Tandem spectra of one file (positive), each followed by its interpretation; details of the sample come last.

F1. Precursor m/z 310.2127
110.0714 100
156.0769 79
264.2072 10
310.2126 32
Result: C10:0 N-Acyl Histidine, C16H27N3O3, [M+H]+, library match (level 2). SMILES CCCCCCCCCC(=O)NC(Cc1c[nH]cn1)C(=O)O The spectrum does not separate it from His-C10:0 (CCCCCCCCCC(=O)NC(Cc1ncc[nH]1)C(=O)O). Elutes at 4.1 min.
Annotated peaks: 110.0714 C5H8N3+ | 156.0769 C6H10N3O2+ loss of C10H18O | 264.2072 C15H26N3O+ loss of CH2O2 | 310.2126 C16H28N3O3+ (precursor)

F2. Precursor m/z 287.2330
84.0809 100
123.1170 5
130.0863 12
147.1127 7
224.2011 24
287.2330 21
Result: Ion C15H31N2O3+, likely [M+H]+ of C15H30N2O3; structure open. Class: Carboxylic acids and derivatives. Elutes at 3.8 min.
Annotated peaks: 84.0809 C5H10N+ | 123.1170 C9H15+ loss of C6H16N2O3 | 130.0863 C6H12NO2+ loss of C9H19NO | 147.1127 C6H15N2O2+ loss of C9H16O | 224.2011 C14H26NO+ loss of CH5NO2 | 287.2330 C15H31N2O3+ (precursor)
Structure candidates for C15H30N2O3 [M+H]+, most likely first: 2-amino-6-(nonanoylamino)hexanoic acid, CCCCCCCCC(=O)NCCCCC(N)C(=O)O (in silico) 0.10 | CC(C)CCCCCC(=O)NC(CCCCN)C(=O)O (in silico) 0.06 | Lys-C9:0, CCCCCCCCC(=O)NC(CCCCN)C(=O)O (in silico) 0.04 | none of these 0.80

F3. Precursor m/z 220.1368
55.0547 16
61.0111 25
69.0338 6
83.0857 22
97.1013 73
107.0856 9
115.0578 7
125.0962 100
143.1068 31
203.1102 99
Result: Ion formula C10H22NO2S+; adduct and structure open. Class: Lactones. Elutes at 3.3 min.
Annotated peaks: 55.0547 C4H7+ loss of C6H15NO2S | 61.0111 C2H5S+ loss of C8H17NO2 | 69.0338 C4H5O+ loss of C6H17NOS | 83.0857 C6H11+ loss of C4H11NO2S | 97.1013 C7H13+ loss of C3H9NO2S | 107.0856 C8H11+ loss of C2H11NO2S | 115.0578 C6H11S+ loss of C4H11NO2 | 125.0962 C8H13O+ loss of C2H9NOS | 143.1068 C8H15O2+ loss of C2H7NS | 203.1102 C10H19O2S+ loss of NH3

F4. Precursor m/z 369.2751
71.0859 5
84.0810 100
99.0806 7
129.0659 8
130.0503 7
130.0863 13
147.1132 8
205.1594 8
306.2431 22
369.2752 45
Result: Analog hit: FA 11:1 amide of lysine | [M+H]+ | delta +56.0262 | +C3H4O. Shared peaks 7, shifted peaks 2. So [M+H]+ of C20H36N2O4. The formula is firmer than the structure. Elutes at 4.1 min.
Annotated peaks: 84.0810 C5H10N+ | 130.0863 C6H12NO2+ | 147.1132 C6H15N2O2+ | 205.1594 C14H21O+ loss of C6H16N2O3 | 306.2431 C19H32NO2+ loss of CH5NO2 | 369.2752 C20H37N2O4+ (precursor)

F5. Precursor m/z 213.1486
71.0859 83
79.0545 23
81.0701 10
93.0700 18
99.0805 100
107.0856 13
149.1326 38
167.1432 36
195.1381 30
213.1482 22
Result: Ion formula C12H21O3+; adduct and structure open. Elutes at 4.0 min.
Annotated peaks: 71.0859 C5H11+ loss of C7H10O3 | 79.0545 C6H7+ loss of C6H14O3 | 81.0701 C6H9+ loss of C6H12O3 | 93.0700 C7H9+ loss of C5H12O3 | 99.0805 C6H11O+ loss of C6H10O2 | 107.0856 C8H11+ loss of C4H10O3 | 149.1326 C11H17+ loss of CH2O2 + H2O | 167.1432 C11H19O+ loss of CH2O2 | 195.1381 C12H19O2+ loss of H2O | 213.1482 C12H21O3+ (precursor)

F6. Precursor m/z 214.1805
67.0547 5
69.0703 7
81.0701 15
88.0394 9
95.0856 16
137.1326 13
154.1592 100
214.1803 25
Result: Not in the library, but it fragments like FA 12:1;O offset by -0.9840 = +HN -O. (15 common, 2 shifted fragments) Formula C12H23NO2, [M+H]+. Reads as O replaced by NH (such as acid to amide). The link is tentative. Elutes at 3.9 min.
Annotated peaks: 67.0547 C5H7+ loss of C7H17NO2 | 69.0703 C5H9+ loss of C7H15NO2 | 81.0701 C6H9+ loss of C6H15NO2 | 95.0856 C7H11+ loss of C5H13NO2 | 137.1326 C10H17+ loss of C2H7NO2 | 154.1592 C10H20N+ loss of C2H4O2 | 214.1803 C12H24NO2+ (precursor)

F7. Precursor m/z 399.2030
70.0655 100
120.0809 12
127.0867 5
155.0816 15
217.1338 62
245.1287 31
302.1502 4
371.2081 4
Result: Ion C21H27N4O4+, likely [M+H]+ of C21H26N4O4; structure open. Elutes at 3.3 min.
Annotated peaks: 70.0655 C4H8N+ | 120.0809 C8H10N+ | 127.0867 C6H11N2O+ | 155.0816 C7H11N2O2+ | 217.1338 C13H17N2O+ loss of C8H10N2O3 | 245.1287 C14H17N2O2+ loss of C7H10N2O2 | 302.1502 C16H20N3O3+ loss of C5H7NO | 371.2081 C20H27N4O3+ loss of CO

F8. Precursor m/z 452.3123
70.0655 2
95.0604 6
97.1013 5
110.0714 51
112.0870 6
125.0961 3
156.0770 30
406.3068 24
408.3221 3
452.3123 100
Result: Level 3: related to FA 14:1 amide of histidine, with +C4H8O2 (+88.0524 Da). 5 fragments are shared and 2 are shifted. Formula C24H41N3O5, [M+H]+. The formula is firmer than the structure. Elutes at 4.1 min.
Annotated peaks: 95.0604 C5H7N2+ | 110.0714 C5H8N3+ | 156.0770 C6H10N3O2+ | 406.3068 C23H40N3O3+ loss of CH2O2 | 452.3123 C24H42N3O5+ (precursor)

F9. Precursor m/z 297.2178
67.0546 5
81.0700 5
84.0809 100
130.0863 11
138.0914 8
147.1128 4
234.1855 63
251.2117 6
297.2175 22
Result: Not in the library, but it fragments like FA 11:1 amide of lysine offset by -16.0313 = -CH4. 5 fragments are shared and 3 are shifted. Ion C16H29N2O3+, neutral C16H28N2O3. The link is tentative. Elutes at 3.9 min.
Annotated peaks: 67.0546 C5H7+ | 81.0700 C6H9+ | 84.0809 C5H10N+ | 130.0863 C6H12NO2+ loss of C10H17NO | 147.1128 C6H15N2O2+ loss of C10H14O | 234.1855 C15H24NO+ loss of CH5NO2 | 297.2175 C16H29N2O3+ (precursor)

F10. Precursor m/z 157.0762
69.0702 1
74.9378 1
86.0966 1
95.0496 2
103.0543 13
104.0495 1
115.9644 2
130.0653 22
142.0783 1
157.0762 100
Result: Ion formula C10H9N2+; adduct and structure open. Elutes at 3.2 min.
Annotated peaks: 103.0543 C8H7+ loss of C2H2N2 | 104.0495 C7H6N+ loss of C3H3N | 130.0653 C9H8N+ loss of HCN | 157.0762 C10H9N2+ (precursor)

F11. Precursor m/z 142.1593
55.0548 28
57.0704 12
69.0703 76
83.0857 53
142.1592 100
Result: Ion formula C9H20N+; adduct and structure open. Elutes at 3.5 min.
Annotated peaks: 55.0548 C4H7+ loss of C5H13N | 57.0704 C4H9+ loss of C5H11N | 69.0703 C5H9+ loss of C4H11N | 83.0857 C6H11+ loss of C3H9N | 142.1592 C9H20N+ (precursor)

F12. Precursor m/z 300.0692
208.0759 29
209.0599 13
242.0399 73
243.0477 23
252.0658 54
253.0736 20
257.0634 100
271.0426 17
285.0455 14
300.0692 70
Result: Ion formula C16H14NO3S+; adduct and structure open. Elutes at 4.1 min.
Annotated peaks: 208.0759 C14H10NO+ loss of C2H4O2S | 209.0599 C14H9O2+ loss of C2H5NOS | 242.0399 C14H10O2S+• | 243.0477 C14H11O2S+ loss of C2H3NO | 252.0658 C15H10NO3+ loss of CH4S | 253.0736 C15H11NO3+• | 257.0634 C15H13O2S+ loss of HNCO | 271.0426 C15H11O3S+ loss of CH3N | 285.0455 C15H11NO3S+• | 300.0692 C16H14NO3S+ (precursor)

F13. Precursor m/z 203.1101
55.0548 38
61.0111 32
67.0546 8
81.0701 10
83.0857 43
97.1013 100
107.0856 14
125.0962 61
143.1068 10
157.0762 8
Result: Ion formula C10H19O2S+; adduct and structure open. Elutes at 3.3 min.
Annotated peaks: 55.0548 C4H7+ loss of C6H12O2S | 61.0111 C2H5S+ loss of C8H14O2 | 67.0546 C5H7+ loss of C5H12O2S | 81.0701 C6H9+ loss of C4H10O2S | 83.0857 C6H11+ loss of C4H8O2S | 97.1013 C7H13+ loss of C3H6O2S | 107.0856 C8H11+ loss of C2H8O2S | 125.0962 C8H13O+ loss of C2H6OS | 143.1068 C8H15O2+ loss of C2H4S

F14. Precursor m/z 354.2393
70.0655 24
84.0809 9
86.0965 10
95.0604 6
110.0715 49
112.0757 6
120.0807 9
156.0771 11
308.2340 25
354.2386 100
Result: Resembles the [M+H]+ spectrum of a known compound (CCCCCCCCC(=O)NC(Cc1c[nH]cn1)C(=O)O, m/z 296.1969); the precursor differs by +C3H6O. 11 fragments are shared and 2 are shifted. Formula C18H31N3O4, [M+H]+. The link is tentative. Elutes at 3.2 min.
Annotated peaks: 70.0655 C4H8N+ | 84.0809 C5H10N+ | 86.0965 C5H12N+ | 95.0604 C5H7N2+ | 110.0715 C5H8N3+ | 120.0807 C8H10N+ | 156.0771 C6H10N3O2+ loss of C12H22O2 | 308.2340 C17H30N3O2+ loss of CH2O2 | 354.2386 C18H32N3O4+ (precursor)

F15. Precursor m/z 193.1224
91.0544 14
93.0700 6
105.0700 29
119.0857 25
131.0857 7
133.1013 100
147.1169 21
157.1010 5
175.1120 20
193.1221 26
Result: Ion formula C12H17O2+; adduct and structure open. Elutes at 4.2 min.
Annotated peaks: 91.0544 C7H7+ loss of C5H10O2 | 93.0700 C7H9+ loss of C5H8O2 | 105.0700 C8H9+ loss of C4H8O2 | 119.0857 C9H11+ loss of C3H6O2 | 131.0857 C10H11+ loss of C2H6O2 | 133.1013 C10H13+ loss of C2H4O2 | 147.1169 C11H15+ loss of CH2O2 | 157.1010 C12H13+ loss of 2 H2O | 175.1120 C12H15O+ loss of H2O | 193.1221 C12H17O2+ (precursor)

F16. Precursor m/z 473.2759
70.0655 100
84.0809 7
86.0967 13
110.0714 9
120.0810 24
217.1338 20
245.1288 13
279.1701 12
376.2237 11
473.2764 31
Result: Ion C25H37N4O5+, likely [M+H]+ of C25H36N4O5; structure open. Class: Polypeptides. Elutes at 3.9 min.
Annotated peaks: 70.0655 C4H8N+ | 84.0809 C5H10N+ | 86.0967 C5H12N+ | 110.0714 C5H8N3+ | 120.0810 C8H10N+ | 217.1338 C13H17N2O+ | 245.1288 C14H17N2O2+ | 279.1701 C15H23N2O3+ loss of C10H14N2O2 | 376.2237 C20H30N3O4+ loss of C5H7NO | 473.2764 C25H37N4O5+ (precursor)
Structure candidates for C25H36N4O5 [M+H]+, most likely first: CC(C)CC(NC(=O)C(Cc1ccccc1)NC(=O)C1CCCN1C(=O)C1CCCN1)C(=O)O (in silico) 0.16 | CCC(C)C(NC(=O)C(Cc1ccccc1)NC(=O)C1CCCN1C(=O)C1CCCN1)C(=O)O (in silico) 0.07 | none of these 0.77

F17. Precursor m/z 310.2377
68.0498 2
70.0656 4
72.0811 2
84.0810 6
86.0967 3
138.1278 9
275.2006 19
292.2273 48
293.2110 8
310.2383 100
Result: Ion formula C18H32NO3+; adduct and structure open. Elutes at 3.8 min.
Annotated peaks: 68.0498 C4H6N+ | 70.0656 C4H8N+ | 72.0811 C4H10N+ | 84.0810 C5H10N+ | 86.0967 C5H12N+ | 138.1278 C9H16N+ loss of C9H16O3 | 275.2006 C18H27O2+ loss of H2O + NH3 | 292.2273 C18H30NO2+ loss of H2O | 293.2110 C18H29O3+ loss of NH3 | 310.2383 C18H32NO3+ (precursor)

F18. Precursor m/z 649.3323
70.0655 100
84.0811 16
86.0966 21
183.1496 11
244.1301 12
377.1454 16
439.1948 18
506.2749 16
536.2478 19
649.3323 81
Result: Ion C32H46N6NaO7+, likely [M+Na]+ of C32H46N6O7; structure open. Class: Polypeptides. Elutes at 3.4 min.
Annotated peaks: 70.0655 C4H8N+ | 84.0811 C5H10N+ | 86.0966 C5H12N+ | 183.1496 C10H19N2O+ | 377.1454 C17H21N4O6+ | 506.2749 C26H37N5NaO4+ loss of C6H9NO3 | 536.2478 C26H35N5NaO6+ loss of C6H11NO | 649.3323 C32H46N6NaO7+ (precursor)
Structure candidates for C32H46N6O7 [M+Na]+, most likely first: CCC(C)C(NC(=O)C1CCCN1C(=O)CNC(=O)C1CCCN1C(=O)C(N)Cc1ccccc1)C(=O)N1CCCC1C(=O)O (in silico) 0.08 | CCC(C)C(N)C(=O)N1CCCC1C(=O)N1CCCC1C(=O)NCC(=O)NC(Cc1ccccc1)C(=O)N1CCCC1C(=O)O (in silico) 0.04 | none of these 0.88

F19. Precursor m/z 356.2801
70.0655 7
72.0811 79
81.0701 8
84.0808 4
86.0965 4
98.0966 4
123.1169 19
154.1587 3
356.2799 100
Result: Ion C20H38NO4+, likely [M+H]+ of C20H37NO4; structure open. Class: Fatty Acyls. Elutes at 3.9 min.
Annotated peaks: 70.0655 C4H8N+ | 72.0811 C4H10N+ | 81.0701 C6H9+ | 84.0808 C5H10N+ | 86.0965 C5H12N+ | 98.0966 C6H12N+ | 123.1169 C9H15+ | 154.1587 C10H20N+ | 356.2799 C20H38NO4+ (precursor)
Structure candidates for C20H37NO4 [M+H]+, most likely first: CN1C(C)(C)CC(OC(=O)CCCCCCCCC(=O)O)CC1(C)C 0.48 | CN1CCC(OC(=O)CCCCCCCCC(=O)O)C(C)(C)C1(C)C 0.10 | CN1CC(C)(C)C(OC(=O)CCCCCCCCC(=O)O)CC1(C)C 0.04 | none of these 0.38

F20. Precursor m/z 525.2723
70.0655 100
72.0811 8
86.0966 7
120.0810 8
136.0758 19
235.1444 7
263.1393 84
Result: Ion formula C28H37N4O6+; adduct and structure open. Class: Carboxylic acids and derivatives. Elutes at 3.2 min.
Annotated peaks: 70.0655 C4H8N+ | 72.0811 C4H10N+ | 86.0966 C5H12N+ | 120.0810 C8H10N+ | 136.0758 C8H10NO+ | 235.1444 C13H19N2O2+ | 263.1393 C14H19N2O3+

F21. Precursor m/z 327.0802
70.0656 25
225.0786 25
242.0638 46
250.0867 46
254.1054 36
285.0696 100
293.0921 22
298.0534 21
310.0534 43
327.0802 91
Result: Ion C17H15N2O3S+, likely [M+H]+ of C17H14N2O3S; structure open. Elutes at 3.5 min.
Annotated peaks: 70.0656 C4H8N+ | 225.0786 C14H11NO2+• | 242.0638 C14H12NOS+ loss of C3H3NO2 | 250.0867 C16H12NO2+ loss of CH3NOS | 254.1054 C15H14N2O2+• | 285.0696 C15H13N2O2S+ loss of C2H2O | 293.0921 C17H13N2O3+ loss of H2S | 298.0534 C16H12NO3S+ loss of CH3N | 310.0534 C17H12NO3S+ loss of NH3 | 327.0802 C17H15N2O3S+ (precursor)

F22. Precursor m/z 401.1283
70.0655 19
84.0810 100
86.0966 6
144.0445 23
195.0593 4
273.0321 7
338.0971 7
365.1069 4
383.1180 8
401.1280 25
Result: Ion C19H21N4O4S+, likely [M+H]+ of C19H20N4O4S; structure open. Class: Indoles and derivatives. Elutes at 3.6 min.
Annotated peaks: 70.0655 C4H8N+ | 84.0810 C5H10N+ | 86.0966 C5H12N+ | 144.0445 C9H6NO+ | 195.0593 C9H11N2OS+ | 338.0971 C18H16N3O2S+ loss of CH5NO2 | 365.1069 C19H17N4O2S+ loss of 2 H2O | 383.1180 C19H19N4O3S+ loss of H2O | 401.1280 C19H21N4O4S+ (precursor)
Structure candidates for C19H20N4O4S [M+H]+, most likely first: NCCCCC(NC(=O)c1csc(C(=O)c2c[nH]c3ccccc23)n1)C(=O)O (in silico) 0.21 | none of these 0.79

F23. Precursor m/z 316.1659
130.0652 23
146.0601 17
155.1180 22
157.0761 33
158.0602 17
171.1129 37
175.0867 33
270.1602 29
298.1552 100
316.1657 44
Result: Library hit: CC(C)CC1NC(=O)C2CC3(O)c4ccccc4NC3N2C1=O; C17H21N3O3; [M+H]+. Isomers are not excluded. Elutes at 3.3 min.
Annotated peaks: 130.0652 C9H8N+ loss of C8H14N2O3 | 146.0601 C9H8NO+ loss of C8H14N2O2 | 155.1180 C8H15N2O+ loss of C9H7NO2 | 157.0761 C10H9N2+ loss of C7H13NO3 | 158.0602 C10H8NO+ loss of C7H14N2O2 | 171.1129 C8H15N2O2+ loss of C9H7NO | 175.0867 C10H11N2O+ loss of C7H11NO2 | 270.1602 C16H20N3O+ loss of CH2O2 | 298.1552 C17H20N3O2+ loss of H2O | 316.1657 C17H22N3O3+ (precursor)

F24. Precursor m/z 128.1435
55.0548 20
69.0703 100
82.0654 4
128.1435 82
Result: Ion formula C8H18N+; adduct and structure open. Elutes at 3.4 min.
Annotated peaks: 55.0548 C4H7+ loss of C4H11N | 69.0703 C5H9+ loss of C3H9N | 128.1435 C8H18N+ (precursor)

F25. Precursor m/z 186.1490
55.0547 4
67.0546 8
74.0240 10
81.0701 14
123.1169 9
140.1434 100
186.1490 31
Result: Level 3: related to the [M+H-H2O]+ ion of 2-amino-3-hydroxynonanoic acid, CCCCCCC(O)C(N)C(=O)O, with +CH2 (+14.0157 Da). (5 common, 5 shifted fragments) Ion formula C10H20NO2+. Reads as one more CH2 (methylated form or homolog). The scaffold is a hypothesis. Elutes at 3.2 min.
Annotated peaks: 55.0547 C4H7+ loss of C6H13NO2 | 67.0546 C5H7+ loss of C5H13NO2 | 74.0240 C2H4NO2+ loss of C8H16 | 81.0701 C6H9+ loss of C4H11NO2 | 123.1169 C9H15+ loss of CH5NO2 | 140.1434 C9H18N+ loss of CH2O2 | 186.1490 C10H20NO2+ (precursor)

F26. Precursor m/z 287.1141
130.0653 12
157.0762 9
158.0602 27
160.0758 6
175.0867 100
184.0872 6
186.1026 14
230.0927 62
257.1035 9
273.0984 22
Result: Ion C14H15N4O3+, likely [M+H]+ of C14H14N4O3; structure open. Elutes at 3.2 min.
Annotated peaks: 130.0653 C9H8N+ loss of C5H7N3O3 | 157.0762 C10H9N2+ loss of C4H6N2O3 | 158.0602 C10H8NO+ loss of C4H7N3O2 | 160.0758 C10H10NO+ loss of C4H5N3O2 | 175.0867 C10H11N2O+ loss of C4H4N2O2 | 184.0872 C11H10N3+ loss of C3H5NO3 | 186.1026 C11H12N3+ loss of C3H3NO3 | 230.0927 C12H12N3O2+ loss of C2H3NO | 257.1035 C13H13N4O2+ loss of CH2O | 273.0984 C13H13N4O3+ loss of CH2
Structure candidates for C14H14N4O3 [M+H]+, most likely first: 10-(methoxymethyl)-7,8-dimethylbenzo[g]pteridine-2,4-dione, COCn1c2nc(=O)[nH]c(=O)c-2nc2cc(C)c(C)cc21 0.32 | 10-(2-hydroxyethyl)-7,8-dimethylbenzo[g]pteridine-2,4-dione, Cc1cc2nc3c(=O)[nH]c(=O)nc-3n(CCO)c2cc1C 0.08 | COCn1c(=O)nc(O)c2nc3cc(C)c(C)cc3nc21 (in silico) 0.04 | Cc1cc2c(cc1C)[n+]([O-])c1c(=O)n(C)c(=O)nc-1n2C 0.03 | none of these 0.53

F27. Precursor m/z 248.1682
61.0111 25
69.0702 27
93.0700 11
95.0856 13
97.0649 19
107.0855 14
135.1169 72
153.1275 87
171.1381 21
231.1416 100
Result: Ion formula C12H26NO2S+; adduct and structure open. Elutes at 4.1 min.
Annotated peaks: 61.0111 C2H5S+ loss of C10H21NO2 | 69.0702 C5H9+ loss of C7H17NO2S | 93.0700 C7H9+ loss of C5H17NO2S | 95.0856 C7H11+ loss of C5H15NO2S | 97.0649 C6H9O+ loss of C6H17NOS | 107.0855 C8H11+ loss of C4H15NO2S | 135.1169 C10H15+ loss of C2H11NO2S | 153.1275 C10H17O+ loss of C2H9NOS | 171.1381 C10H19O2+ loss of C2H7NS | 231.1416 C12H23O2S+ loss of NH3

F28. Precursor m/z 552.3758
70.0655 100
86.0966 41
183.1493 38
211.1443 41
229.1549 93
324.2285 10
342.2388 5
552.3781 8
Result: Ion C28H50N5O6+, likely [M+H]+ of C28H49N5O6; structure open. Class: Carboxylic acids and derivatives. Elutes at 3.7 min.
Annotated peaks: 70.0655 C4H8N+ | 86.0966 C5H12N+ | 183.1493 C10H19N2O+ | 211.1443 C11H19N2O2+ | 229.1549 C11H21N2O3+ | 324.2285 C17H30N3O3+ | 342.2388 C17H32N3O4+ | 552.3781 C28H50N5O6+ (precursor)
Structure candidates for C28H49N5O6 [M+H]+, most likely first: CC(C)CC(N)C(=O)N1CCCC1C(=O)NC(CC(C)C)C(=O)N1CCCC1C(=O)NC(CC(C)C)C(=O)O 0.22 | CCC(C)C(N)C(=O)N1CCCC1C(=O)NC(C(=O)N1CCCC1C(=O)NC(C(=O)O)C(C)CC)C(C)CC (in silico) 0.14 | none of these 0.64

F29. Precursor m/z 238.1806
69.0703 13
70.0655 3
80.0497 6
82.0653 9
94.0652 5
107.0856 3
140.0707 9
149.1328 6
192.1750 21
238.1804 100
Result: Ion formula C14H24NO2+; adduct and structure open. Elutes at 3.9 min.
Annotated peaks: 69.0703 C5H9+ loss of C9H15NO2 | 70.0655 C4H8N+ loss of C10H16O2 | 80.0497 C5H6N+ loss of C9H18O2 | 82.0653 C5H8N+ loss of C9H16O2 | 94.0652 C6H8N+ loss of C8H16O2 | 107.0856 C8H11+ loss of C6H13NO2 | 140.0707 C7H10NO2+ loss of C7H14 | 149.1328 C11H17+ loss of C3H7NO2 | 192.1750 C13H22N+ loss of CH2O2 | 238.1804 C14H24NO2+ (precursor)

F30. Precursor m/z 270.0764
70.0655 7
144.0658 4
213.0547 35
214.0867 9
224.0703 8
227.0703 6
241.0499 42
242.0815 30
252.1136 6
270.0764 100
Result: Ion formula C15H12NO4+; adduct and structure open. Elutes at 3.2 min.
Annotated peaks: 213.0547 C13H9O3+ loss of C2H3NO | 214.0867 C13H12NO2+ loss of C2O2 | 224.0703 C14H10NO2+ loss of CH2O2 | 227.0703 C14H11O3+ loss of HNCO | 241.0499 C14H9O4+ loss of CH3N | 242.0815 C14H12NO3+ loss of CO | 270.0764 C15H12NO4+ (precursor)

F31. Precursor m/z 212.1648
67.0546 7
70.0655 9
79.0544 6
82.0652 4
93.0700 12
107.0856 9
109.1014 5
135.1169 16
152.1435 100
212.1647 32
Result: Ion formula C12H22NO2+; adduct and structure open. Elutes at 3.5 min.
Annotated peaks: 67.0546 C5H7+ loss of C7H15NO2 | 70.0655 C4H8N+ loss of C8H14O2 | 79.0544 C6H7+ loss of C6H15NO2 | 82.0652 C5H8N+ loss of C7H14O2 | 93.0700 C7H9+ loss of C5H13NO2 | 107.0856 C8H11+ loss of C4H11NO2 | 109.1014 C8H13+ loss of C4H9NO2 | 135.1169 C10H15+ loss of C2H7NO2 | 152.1435 C10H18N+ loss of C2H4O2 | 212.1647 C12H22NO2+ (precursor)

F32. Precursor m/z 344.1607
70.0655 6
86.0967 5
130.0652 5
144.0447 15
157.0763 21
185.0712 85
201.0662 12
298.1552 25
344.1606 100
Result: Ion formula C18H22N3O4+; adduct and structure open. Elutes at 3.6 min.
Annotated peaks: 70.0655 C4H8N+ | 86.0967 C5H12N+ | 130.0652 C9H8N+ | 144.0447 C9H6NO+ | 157.0763 C10H9N2+ loss of C8H13NO4 | 185.0712 C11H9N2O+ loss of C7H13NO3 | 201.0662 C11H9N2O2+ loss of C7H13NO2 | 298.1552 C17H20N3O2+ loss of CH2O2 | 344.1606 C18H22N3O4+ (precursor)

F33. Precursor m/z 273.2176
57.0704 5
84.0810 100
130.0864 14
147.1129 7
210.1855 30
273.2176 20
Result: Ion C14H29N2O3+, likely [M+H]+ of C14H28N2O3; structure open. Class: Carboxylic acids and derivatives. Elutes at 3.4 min.
Annotated peaks: 57.0704 C4H9+ | 84.0810 C5H10N+ loss of C9H19NO3 | 130.0864 C6H12NO2+ loss of C8H17NO | 147.1129 C6H15N2O2+ loss of C8H14O | 210.1855 C13H24NO+ loss of CH5NO2 | 273.2176 C14H29N2O3+ (precursor)
Structure candidates for C14H28N2O3 [M+H]+, most likely first: N(6)-(Octanoyl)lysine, CCCCCCCC(=O)NCCCCC(N)C(=O)O 0.30 | Lys-C8:0, CCCCCCCC(=O)NC(CCCCN)C(=O)O 0.15 | none of these 0.55

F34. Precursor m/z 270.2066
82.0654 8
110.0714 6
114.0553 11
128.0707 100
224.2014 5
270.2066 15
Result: Ion C15H28NO3+, likely [M+H]+ of C15H27NO3; structure open. Class: Fatty Acyls. Elutes at 3.8 min.
Annotated peaks: 82.0654 C5H8N+ loss of C10H20O3 | 114.0553 C5H8NO2+ loss of C10H20O | 128.0707 C6H10NO2+ loss of C9H18O | 224.2014 C14H26NO+ loss of CH2O2 | 270.2066 C15H28NO3+ (precursor)

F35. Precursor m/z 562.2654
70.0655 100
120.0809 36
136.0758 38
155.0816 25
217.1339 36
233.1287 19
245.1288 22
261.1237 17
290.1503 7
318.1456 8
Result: Ion C30H36N5O6+, likely [M+H]+ of C30H35N5O6; structure open. Class: Carboxylic acids and derivatives. Elutes at 3.6 min.
Annotated peaks: 70.0655 C4H8N+ | 120.0809 C8H10N+ | 136.0758 C8H10NO+ | 155.0816 C7H11N2O2+ | 217.1339 C13H17N2O+ | 233.1287 C13H17N2O2+ | 245.1288 C14H17N2O2+ | 261.1237 C14H17N2O3+ | 290.1503 C15H20N3O3+ | 318.1456 C16H20N3O4+

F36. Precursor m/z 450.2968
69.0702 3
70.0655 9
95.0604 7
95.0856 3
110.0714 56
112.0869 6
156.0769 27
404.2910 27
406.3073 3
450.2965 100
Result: Level 3: related to FA 18:3 amide of histidine, with +H2O2 (+34.0055 Da). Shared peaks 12, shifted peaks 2. Likely C24H39N3O5, observed as [M+H]+. The link is tentative. Elutes at 4.0 min.
Annotated peaks: 69.0702 C5H9+ | 95.0604 C5H7N2+ | 95.0856 C7H11+ | 110.0714 C5H8N3+ | 112.0869 C5H10N3+ | 156.0769 C6H10N3O2+ | 404.2910 C23H38N3O3+ loss of CH2O2 | 450.2965 C24H40N3O5+ (precursor)

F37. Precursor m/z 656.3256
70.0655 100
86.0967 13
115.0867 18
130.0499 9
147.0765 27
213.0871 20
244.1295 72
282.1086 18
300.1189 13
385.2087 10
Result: Ion C28H46N7O11+, likely [M+H]+ of C28H45N7O11; structure open. Class: Polypeptides. Elutes at 3.6 min.
Annotated peaks: 70.0655 C4H8N+ | 86.0967 C5H12N+ | 115.0867 C5H11N2O+ | 130.0499 C5H8NO3+ | 147.0765 C5H11N2O3+ | 213.0871 C9H13N2O4+ | 244.1295 C10H18N3O4+ | 282.1086 C12H16N3O5+ | 300.1189 C12H18N3O6+ | 385.2087 C17H29N4O6+

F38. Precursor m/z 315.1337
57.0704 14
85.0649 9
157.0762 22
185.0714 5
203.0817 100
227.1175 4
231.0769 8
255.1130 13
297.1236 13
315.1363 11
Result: Tentative composition C17H19N2O4+. Elutes at 4.0 min.
Annotated peaks: 57.0704 C4H9+ | 85.0649 C5H9O+ | 157.0762 C10H9N2+ loss of C7H10O4 | 185.0714 C11H9N2O+ loss of C6H10O3 | 203.0817 C11H11N2O2+ loss of C6H8O2 | 227.1175 C14H15N2O+ loss of C3H4O3 | 231.0769 C12H11N2O3+ loss of C5H8O | 255.1130 C15H15N2O2+ loss of C2H4O2 | 297.1236 C17H17N2O3+ loss of H2O | 315.1363 C17H19N2O4+ (precursor)

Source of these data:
Source given for the study: Bacteria
Instrument: Q Exactive
Strain: JB182
Treatment: iron added
Dataset: Cheese culture extracts 20190516
